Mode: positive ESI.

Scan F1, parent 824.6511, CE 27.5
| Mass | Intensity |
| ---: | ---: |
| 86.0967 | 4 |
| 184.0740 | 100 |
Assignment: ether phosphatidylcholine; PC O-40:4; C48H90NO7P; [M+H]+. Sum composition; the individual chains are not resolved. RT 13.4 min.
Peak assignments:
86.0967 = C5H12N+
184.0740 = C5H15NO4P+

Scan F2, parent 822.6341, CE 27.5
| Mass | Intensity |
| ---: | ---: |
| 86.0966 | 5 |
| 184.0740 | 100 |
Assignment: Lipid: PC O-40:5 (C48H88NO7P, [M+H]+). RT 13.4 min.
Peak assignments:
86.0966 = C5H12N+
184.0740 = C5H15NO4P+

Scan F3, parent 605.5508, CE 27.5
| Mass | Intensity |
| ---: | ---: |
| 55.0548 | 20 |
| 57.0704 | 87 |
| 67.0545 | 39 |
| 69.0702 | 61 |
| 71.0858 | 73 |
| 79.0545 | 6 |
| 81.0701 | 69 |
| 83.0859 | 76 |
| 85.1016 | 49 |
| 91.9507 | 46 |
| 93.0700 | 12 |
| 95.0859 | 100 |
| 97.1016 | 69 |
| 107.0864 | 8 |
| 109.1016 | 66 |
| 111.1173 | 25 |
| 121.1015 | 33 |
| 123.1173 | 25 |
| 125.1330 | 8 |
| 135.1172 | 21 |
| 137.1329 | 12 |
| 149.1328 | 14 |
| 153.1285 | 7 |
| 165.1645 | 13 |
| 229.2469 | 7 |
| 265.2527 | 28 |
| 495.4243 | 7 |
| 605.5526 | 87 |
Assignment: Composition C39H73O4+; not identified further. Class: Glycerolipids. (p = 1.00). RT 13.4 min.
Peak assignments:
55.0548 = C4H7+
57.0704 = C4H9+
67.0545 = C5H7+
69.0702 = C5H9+
71.0858 = C5H11+
79.0545 = C6H7+
81.0701 = C6H9+
83.0859 = C6H11+
85.1016 = C6H13+
93.0700 = C7H9+
95.0859 = C7H11+
97.1016 = C7H13+
107.0864 = C8H11+
109.1016 = C8H13+
111.1173 = C8H15+
121.1015 = C9H13+
123.1173 = C9H15+
125.1330 = C9H17+
135.1172 = C10H15+
137.1329 = C10H17+
149.1328 = C11H17+
153.1285 = C10H17O+
165.1645 = C12H21+
265.2527 = C18H33O+
605.5526 = C39H73O4+ precursor

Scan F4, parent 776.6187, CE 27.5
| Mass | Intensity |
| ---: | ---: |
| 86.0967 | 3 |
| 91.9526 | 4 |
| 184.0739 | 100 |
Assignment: Lipid: PC 35:0 (C43H86NO8P, [M+H]+). Only the total of carbons and double bonds is known. RT 13.5 min.
Peak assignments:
184.0739 = C5H15NO4P+

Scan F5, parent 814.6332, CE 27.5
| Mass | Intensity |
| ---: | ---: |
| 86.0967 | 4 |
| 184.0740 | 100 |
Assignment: Likely formula C46H88NO8P ([M+H]+, ion C46H89NO8P+). Class: Glycerophospholipids. (p = 0.92). RT 13.5 min.
Peak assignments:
86.0967 = C5H12N+
184.0740 = C5H15NO4P+

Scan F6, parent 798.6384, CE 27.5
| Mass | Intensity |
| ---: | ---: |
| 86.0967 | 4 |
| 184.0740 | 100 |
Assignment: Level 3: PC O-38:3 | C46H88NO7P | [M+H]+. Sum composition; the individual chains are not resolved. RT 13.5 min.
Peak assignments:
184.0740 = C5H15NO4P+

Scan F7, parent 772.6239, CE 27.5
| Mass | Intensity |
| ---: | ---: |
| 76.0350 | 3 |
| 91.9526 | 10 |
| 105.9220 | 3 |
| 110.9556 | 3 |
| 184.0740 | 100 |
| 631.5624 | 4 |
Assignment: ether phosphatidylcholine; PC O-36:2; C44H86NO7P; [M+H]+. Only the total of carbons and double bonds is known. RT 13.6 min.
Peak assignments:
184.0740 = C5H15NO4P+

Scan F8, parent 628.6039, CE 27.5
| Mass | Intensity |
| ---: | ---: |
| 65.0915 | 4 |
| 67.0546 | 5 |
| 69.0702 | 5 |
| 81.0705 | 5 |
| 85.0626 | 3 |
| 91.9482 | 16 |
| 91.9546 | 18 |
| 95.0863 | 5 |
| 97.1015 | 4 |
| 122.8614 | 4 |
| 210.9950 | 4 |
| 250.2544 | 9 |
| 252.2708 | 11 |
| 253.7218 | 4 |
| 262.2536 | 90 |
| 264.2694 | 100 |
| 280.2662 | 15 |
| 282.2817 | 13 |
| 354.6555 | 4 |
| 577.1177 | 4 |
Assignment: Fragments are those of a ceramide. Mass fits Cer 42:3;O2, C42H79NO3, as [M+H-H2O]+. RT 13.6 min.
Peak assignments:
67.0546 = C5H7+
69.0702 = C5H9+
81.0705 = C6H9+
95.0863 = C7H11+
97.1015 = C7H13+
250.2544 = C17H32N+
252.2708 = C17H34N+
262.2536 = C18H32N+
264.2694 = C18H34N+
280.2662 = C18H34NO+
282.2817 = C18H36NO+

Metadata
Sample origin: Mus musculus
Mass spectrometer: Thermo Q Exactive Orbitrap
Medium: linoleic acid-enriched diet
Treatment: dimethyl fumarate
Material: blood plasma
Sample metadata: diet: LA; sample source: Plasma; chromatography: Reversed phase; Thermo Acclaim C30 (150 x 2.1mm,3um)
Project: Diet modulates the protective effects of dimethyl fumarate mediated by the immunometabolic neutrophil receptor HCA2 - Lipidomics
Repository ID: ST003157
